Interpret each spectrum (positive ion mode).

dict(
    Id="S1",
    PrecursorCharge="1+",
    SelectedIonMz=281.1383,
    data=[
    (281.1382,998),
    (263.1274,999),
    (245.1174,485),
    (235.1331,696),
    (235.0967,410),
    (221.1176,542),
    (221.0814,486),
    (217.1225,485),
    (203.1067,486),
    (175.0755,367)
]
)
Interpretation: Fragments: 263.1274 C15H19O4+, 235.1331 C14H19O3+, 221.1176 C13H17O3+, 203.1067 C13H15O2+. Likely formula C15H20O5 ([M+H]+, ion C15H21O5+). (p = 0.85). tR 13.1 min.

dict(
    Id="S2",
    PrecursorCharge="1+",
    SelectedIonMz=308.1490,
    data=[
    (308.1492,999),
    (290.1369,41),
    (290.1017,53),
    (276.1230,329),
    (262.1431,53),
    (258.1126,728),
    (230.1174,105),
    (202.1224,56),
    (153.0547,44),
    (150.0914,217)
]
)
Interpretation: Fragment formulas: 276.1230 C15H18NO4+, 258.1126 C15H16NO3+, 150.0914 C9H12NO+. Likely formula C16H21NO5 ([M+H]+, ion C16H22NO5+). (p = 0.91). tR 13.5 min.

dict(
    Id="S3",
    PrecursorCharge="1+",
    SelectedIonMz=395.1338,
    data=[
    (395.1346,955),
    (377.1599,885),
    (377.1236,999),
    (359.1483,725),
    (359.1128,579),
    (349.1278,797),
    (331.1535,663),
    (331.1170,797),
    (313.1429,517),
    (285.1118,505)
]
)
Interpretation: Fragment formulas: 377.1236 C19H21O8+, 359.1128 C19H19O7+, 349.1278 C18H21O7+, 331.1170 C18H19O6+, 285.1118 C17H17O4+. Likely formula C19H22O9 ([M+H]+, ion C19H23O9+). (p = 0.93). tR 12.6 min.

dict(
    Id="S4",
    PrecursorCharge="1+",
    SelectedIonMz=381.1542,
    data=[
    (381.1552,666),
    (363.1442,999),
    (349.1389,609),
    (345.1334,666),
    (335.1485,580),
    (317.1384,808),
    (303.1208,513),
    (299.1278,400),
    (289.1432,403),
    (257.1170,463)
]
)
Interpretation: Main product ions: 363.1442 C19H23O7+, 317.1384 C18H21O5+. Likely formula C19H24O8 ([M+H]+, ion C19H25O8+). (p = 0.86). tR 12.9 min.

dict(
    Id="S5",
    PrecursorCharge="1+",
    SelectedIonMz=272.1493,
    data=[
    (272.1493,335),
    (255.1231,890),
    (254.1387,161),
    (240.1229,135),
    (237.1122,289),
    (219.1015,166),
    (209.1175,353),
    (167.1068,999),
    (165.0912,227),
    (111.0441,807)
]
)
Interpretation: Assigned ions: 255.1231 C13H19O5+, 237.1122 C13H17O4+, 209.1175 C12H17O3+, 167.1068 C10H15O2+, 165.0912 C10H13O2+, 111.0441 C6H7O2+. Ion formula C13H22NO5+; adduct and structure open. (p = 0.98). tR 12.3 min.

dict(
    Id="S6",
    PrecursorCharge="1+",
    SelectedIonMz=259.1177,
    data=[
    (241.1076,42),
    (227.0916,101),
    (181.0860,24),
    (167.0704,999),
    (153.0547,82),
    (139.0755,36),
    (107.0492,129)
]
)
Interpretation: Fragments: 241.1076 C12H17O5+, 227.0916 C11H15O5+, 167.0704 C9H11O3+, 153.0547 C8H9O3+, 107.0492 C7H7O+. Likely formula C12H18O6 ([M+H]+, ion C12H19O6+). (p = 0.96). tR 13.0 min.

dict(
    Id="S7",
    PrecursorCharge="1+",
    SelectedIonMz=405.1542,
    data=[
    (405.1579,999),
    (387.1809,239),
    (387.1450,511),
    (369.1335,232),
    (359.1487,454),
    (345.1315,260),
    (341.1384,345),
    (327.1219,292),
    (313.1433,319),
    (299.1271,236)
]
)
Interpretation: Ion formula probably C21H25O8+. Possibly formed in the source. (p = 0.84). tR 13.2 min.

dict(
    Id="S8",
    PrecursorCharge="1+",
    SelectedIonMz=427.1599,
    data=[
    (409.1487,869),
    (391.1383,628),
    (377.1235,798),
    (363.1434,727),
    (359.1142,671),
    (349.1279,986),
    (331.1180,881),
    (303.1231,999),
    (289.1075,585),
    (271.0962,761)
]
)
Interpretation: Assigned ions: 409.1487 C20H25O9+, 377.1235 C19H21O8+, 363.1434 C19H23O7+, 349.1279 C18H21O7+, 331.1180 C18H19O6+, 303.1231 C17H19O5+. Likely formula C20H26O10 ([M+H]+, ion C20H27O10+). (p = 0.96). tR 13.6 min.

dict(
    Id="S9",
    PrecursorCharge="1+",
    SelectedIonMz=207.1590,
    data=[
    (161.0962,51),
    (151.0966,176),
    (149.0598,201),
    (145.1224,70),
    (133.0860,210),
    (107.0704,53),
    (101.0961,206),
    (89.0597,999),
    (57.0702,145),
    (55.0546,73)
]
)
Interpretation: Peaks explained: 151.0966 C6H15O4+, 133.0860 C6H13O3+, 101.0961 C6H13O+, 89.0597 C4H9O2+. C10H22O4, seen as [M+H]+; assigned to Triethylene glycol monobutyl ether, CCCCOCCOCCOCCO. Class: Organooxygen compounds. (p = 0.93). tR 13.2 min.
Ranked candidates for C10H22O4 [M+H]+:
93% Triethylene glycol monobutyl ether, CCCCOCCOCCOCCO
7% none of these

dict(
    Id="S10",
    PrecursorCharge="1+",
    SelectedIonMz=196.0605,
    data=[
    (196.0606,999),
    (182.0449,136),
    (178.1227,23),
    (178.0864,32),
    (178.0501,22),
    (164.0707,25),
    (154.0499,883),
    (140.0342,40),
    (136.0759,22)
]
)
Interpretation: Assigned ions: 182.0449 C8H8NO4+, 154.0499 C7H8NO3+, 140.0342 C6H6NO3+. Likely formula C9H9NO4 ([M+H]+, ion C9H10NO4+). Class: Pyridines and derivatives. (p = 0.98). tR 12.1 min.
Ranked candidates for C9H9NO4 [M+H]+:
40% COC(=O)c1cccc(C(=O)OC)n1
4% dimethyl pyridine-2,5-dicarboxylate, COC(=O)c1ccc(C(=O)OC)nc1
56% none of these

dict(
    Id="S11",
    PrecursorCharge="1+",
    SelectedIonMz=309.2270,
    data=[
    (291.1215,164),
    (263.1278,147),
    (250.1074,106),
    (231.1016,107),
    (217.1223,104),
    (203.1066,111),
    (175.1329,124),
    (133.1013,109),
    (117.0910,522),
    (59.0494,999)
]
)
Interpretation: Peaks explained: 175.1329 C9H19O3+, 133.1013 C10H13+, 117.0910 C6H13O2+, 59.0494 C3H7O+. Likely formula C15H32O6 ([M+H]+, ion C15H33O6+). Class: Organooxygen compounds. (p = 0.93). tR 13.4 min.
Ranked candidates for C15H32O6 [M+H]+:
30% PPG (5), CC(O)COC(C)COC(C)COC(C)COC(C)CO
20% CC(O)COC(C)COCC(C)OCC(C)OCC(C)O
50% none of these

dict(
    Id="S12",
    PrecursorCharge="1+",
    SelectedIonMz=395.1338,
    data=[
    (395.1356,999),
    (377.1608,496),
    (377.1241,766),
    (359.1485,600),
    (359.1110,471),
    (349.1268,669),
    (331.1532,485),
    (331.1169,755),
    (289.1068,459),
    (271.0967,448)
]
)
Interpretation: Fragment formulas: 377.1241 C19H21O8+, 331.1169 C18H19O6+, 289.1068 C16H17O5+, 271.0967 C16H15O4+. Likely formula C19H22O9 ([M+H]+, ion C19H23O9+). (p = 0.92). tR 12.3 min.

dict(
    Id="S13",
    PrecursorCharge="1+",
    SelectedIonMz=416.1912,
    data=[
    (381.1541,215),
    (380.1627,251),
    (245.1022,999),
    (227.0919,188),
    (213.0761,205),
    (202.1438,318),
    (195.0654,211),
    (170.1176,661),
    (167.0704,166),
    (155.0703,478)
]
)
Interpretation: Ion formula C19H30NO9+; adduct and structure open. (p = 1.00). tR 13.5 min.

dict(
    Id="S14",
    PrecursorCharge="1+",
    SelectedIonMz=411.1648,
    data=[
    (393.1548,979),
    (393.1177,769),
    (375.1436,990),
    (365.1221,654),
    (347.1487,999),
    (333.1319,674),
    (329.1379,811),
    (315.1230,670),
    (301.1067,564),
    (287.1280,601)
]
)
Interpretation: Main product ions: 393.1548 C20H25O8+, 375.1436 C20H23O7+, 347.1487 C19H23O6+. Likely formula C20H26O9 ([M+H]+, ion C20H27O9+). (p = 0.95). tR 12.9 min.

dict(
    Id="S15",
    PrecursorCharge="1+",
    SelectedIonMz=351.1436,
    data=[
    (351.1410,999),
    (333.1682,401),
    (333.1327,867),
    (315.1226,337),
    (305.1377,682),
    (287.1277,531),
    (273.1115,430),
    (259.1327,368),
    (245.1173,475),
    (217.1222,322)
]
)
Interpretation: No confident match or formula. tR 13.6 min.

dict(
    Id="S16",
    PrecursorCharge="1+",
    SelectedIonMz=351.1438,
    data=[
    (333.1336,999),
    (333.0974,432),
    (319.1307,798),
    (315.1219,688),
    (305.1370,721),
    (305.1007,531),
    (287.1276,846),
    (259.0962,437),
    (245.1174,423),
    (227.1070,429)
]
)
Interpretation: Fragment formulas: 333.1336 C18H21O6+, 287.1276 C17H19O4+, 259.0962 C15H15O4+, 245.1174 C15H17O3+, 227.1070 C15H15O2+. Likely formula C18H22O7 ([M+H]+, ion C18H23O7+). (p = 0.96). tR 11.9 min.

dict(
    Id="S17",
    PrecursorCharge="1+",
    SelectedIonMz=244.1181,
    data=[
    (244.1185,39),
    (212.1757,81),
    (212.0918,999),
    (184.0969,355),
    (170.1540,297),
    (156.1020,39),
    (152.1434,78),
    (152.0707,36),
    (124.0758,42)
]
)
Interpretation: Peaks explained: 212.0918 C10H14NO4+, 184.0969 C9H14NO3+, 124.0758 C7H10NO+. Ion formula C11H18NO5+; adduct and structure open. (p = 0.98). tR 12.3 min.

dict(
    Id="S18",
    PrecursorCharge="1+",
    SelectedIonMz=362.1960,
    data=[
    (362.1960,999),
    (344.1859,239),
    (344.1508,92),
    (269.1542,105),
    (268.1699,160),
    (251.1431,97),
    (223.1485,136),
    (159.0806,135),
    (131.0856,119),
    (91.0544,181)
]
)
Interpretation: Fragments: 344.1859 C20H26NO4+, 268.1699 C18H22NO+, 223.1485 C17H19+, 91.0544 C7H7+. Ion formula C20H28NO5+; adduct and structure open. (p = 1.00). tR 12.8 min.

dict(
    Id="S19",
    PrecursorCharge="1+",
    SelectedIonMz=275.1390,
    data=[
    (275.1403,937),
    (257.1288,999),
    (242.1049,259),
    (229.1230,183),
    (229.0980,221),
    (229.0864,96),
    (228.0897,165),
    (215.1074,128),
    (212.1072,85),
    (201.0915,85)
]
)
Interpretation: Peaks explained: 257.1288 C15H17N2O2+, 229.0980 C13H13N2O2+. Likely formula C15H18N2O3 ([M+H]+, ion C15H19N2O3+). (p = 0.84). tR 12.4 min.

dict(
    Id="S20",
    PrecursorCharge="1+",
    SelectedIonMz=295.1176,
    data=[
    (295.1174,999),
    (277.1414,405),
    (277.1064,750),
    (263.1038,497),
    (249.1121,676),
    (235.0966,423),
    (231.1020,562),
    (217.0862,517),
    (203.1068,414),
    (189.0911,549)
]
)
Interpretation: Assigned ions: 277.1064 C15H17O5+, 249.1121 C14H17O4+, 231.1020 C14H15O3+. Likely formula C15H18O6 ([M+H]+, ion C15H19O6+). (p = 0.91). tR 12.4 min.
Ranked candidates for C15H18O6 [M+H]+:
10% Merrilactone A, CC12OC3C4(C)C(=O)OCC4(C)C4(CC1O)OC(=O)CC324
90% none of these

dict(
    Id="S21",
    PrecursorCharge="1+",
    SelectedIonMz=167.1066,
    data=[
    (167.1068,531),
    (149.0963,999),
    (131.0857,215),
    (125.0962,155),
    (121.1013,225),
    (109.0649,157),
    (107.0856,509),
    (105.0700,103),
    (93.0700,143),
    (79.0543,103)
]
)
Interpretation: Main product ions: 149.0963 C10H13O+, 121.1013 C9H13+, 107.0856 C8H11+. Level 3: related to the [M+H]+ ion of Anatoxin A, CC(=O)C1=CCCC2CCC1N2, with +O -HN (+0.9840 Da). Formula C10H14O2, [M+H]+. Likely change: NH replaced by O (such as amide to acid). The link is tentative. tR 12.4 min.

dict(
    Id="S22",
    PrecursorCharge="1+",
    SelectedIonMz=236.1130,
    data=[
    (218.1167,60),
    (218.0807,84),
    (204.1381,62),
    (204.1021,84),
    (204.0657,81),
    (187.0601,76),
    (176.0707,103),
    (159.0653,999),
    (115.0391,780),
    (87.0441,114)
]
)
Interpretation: Peaks explained: 159.0653 C7H11O4+, 115.0391 C5H7O3+. Ion formula C9H18NO6+; adduct and structure open. (p = 0.99). tR 12.6 min.
Ranked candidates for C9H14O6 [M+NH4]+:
14% triacetin, CC(=O)OCC(COC(C)=O)OC(C)=O
86% none of these

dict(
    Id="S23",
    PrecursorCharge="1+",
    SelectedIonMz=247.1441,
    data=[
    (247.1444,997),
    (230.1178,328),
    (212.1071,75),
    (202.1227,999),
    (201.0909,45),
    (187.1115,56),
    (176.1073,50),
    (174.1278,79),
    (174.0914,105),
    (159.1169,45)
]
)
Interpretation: Ion formula C14H19N2O2+; adduct and structure open. (p = 1.00). tR 12.7 min.

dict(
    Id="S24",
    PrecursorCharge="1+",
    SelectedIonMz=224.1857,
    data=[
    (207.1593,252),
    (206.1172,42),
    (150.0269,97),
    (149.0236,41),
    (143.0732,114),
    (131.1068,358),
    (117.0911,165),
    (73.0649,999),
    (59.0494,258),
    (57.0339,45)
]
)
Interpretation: Fragment formulas: 207.1593 C10H23O4+, 131.1068 C7H15O2+, 117.0911 C6H13O2+, 73.0649 C4H9O+, 59.0494 C3H7O+, 57.0339 C3H5O+. Likely formula C10H22O4 ([M+NH4]+, ion C10H26NO4+). Class: Organooxygen compounds. (p = 0.99). tR 12.0 min.

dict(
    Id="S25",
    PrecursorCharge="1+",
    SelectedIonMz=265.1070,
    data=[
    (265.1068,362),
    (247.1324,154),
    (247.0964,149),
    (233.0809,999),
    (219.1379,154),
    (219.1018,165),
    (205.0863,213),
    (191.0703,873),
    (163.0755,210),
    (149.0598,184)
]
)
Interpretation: Main product ions: 233.0809 C13H13O4+, 191.0703 C11H11O3+. Ion formula C14H17O5+; adduct and structure open. (p = 1.00). tR 13.6 min.

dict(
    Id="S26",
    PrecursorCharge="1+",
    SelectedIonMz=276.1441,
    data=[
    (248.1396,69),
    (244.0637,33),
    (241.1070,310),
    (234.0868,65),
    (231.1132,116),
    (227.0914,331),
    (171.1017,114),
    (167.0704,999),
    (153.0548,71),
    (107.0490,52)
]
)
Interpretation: Peaks explained: 241.1070 C12H17O5+, 227.0914 C11H15O5+, 171.1017 C9H15O3+, 167.0704 C9H11O3+, 107.0490 C7H7O+. Likely formula C12H18O6 ([M+NH4]+, ion C12H22NO6+). (p = 0.97). tR 13.0 min.

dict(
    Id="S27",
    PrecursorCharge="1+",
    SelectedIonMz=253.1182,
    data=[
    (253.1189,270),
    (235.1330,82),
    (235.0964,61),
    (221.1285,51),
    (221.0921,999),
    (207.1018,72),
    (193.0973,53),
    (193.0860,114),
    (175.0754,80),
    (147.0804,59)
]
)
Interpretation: Fragment formulas: 221.0921 C11H13N2O3+, 193.0973 C10H13N2O2+, 193.0860 C11H13O3+, 175.0754 C11H11O2+, 147.0804 C10H11O+. Likely formula C12H16N2O4 ([M+H]+, ion C12H17N2O4+). (p = 0.98). tR 13.4 min.

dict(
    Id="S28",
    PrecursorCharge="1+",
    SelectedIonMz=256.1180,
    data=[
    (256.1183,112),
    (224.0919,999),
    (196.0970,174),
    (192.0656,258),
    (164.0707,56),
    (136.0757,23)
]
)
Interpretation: Main product ions: 224.0919 C11H14NO4+, 196.0970 C10H14NO3+, 192.0656 C10H10NO3+, 164.0707 C9H10NO2+. Ion formula C12H18NO5+; adduct and structure open. (p = 1.00). tR 12.2 min.

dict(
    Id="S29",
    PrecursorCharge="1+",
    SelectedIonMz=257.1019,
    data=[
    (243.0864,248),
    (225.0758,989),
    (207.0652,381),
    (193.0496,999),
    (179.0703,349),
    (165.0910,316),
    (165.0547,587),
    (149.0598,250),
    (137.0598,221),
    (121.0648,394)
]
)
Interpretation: Peaks explained: 225.0758 C11H13O5+, 193.0496 C10H9O4+. Likely formula C12H16O6 ([M+H]+, ion C12H17O6+). (p = 0.98). tR 13.4 min.

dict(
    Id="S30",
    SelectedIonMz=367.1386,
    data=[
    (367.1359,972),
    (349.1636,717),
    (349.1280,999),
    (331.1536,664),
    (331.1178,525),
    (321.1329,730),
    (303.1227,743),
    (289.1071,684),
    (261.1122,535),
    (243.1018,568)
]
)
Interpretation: Unassigned. tR 13.4 min.

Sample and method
Listed for the study as a whole: Synechococcus, environmental samples
Instrument: Q Exactive HF
Preparation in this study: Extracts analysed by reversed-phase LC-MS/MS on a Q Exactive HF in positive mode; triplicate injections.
Method: positive mode LC-MS/MS, Q Exactive HF
Study: DOM Interlab-LCMS 2021 - Lab24
Tags: InterLab Study, DOM
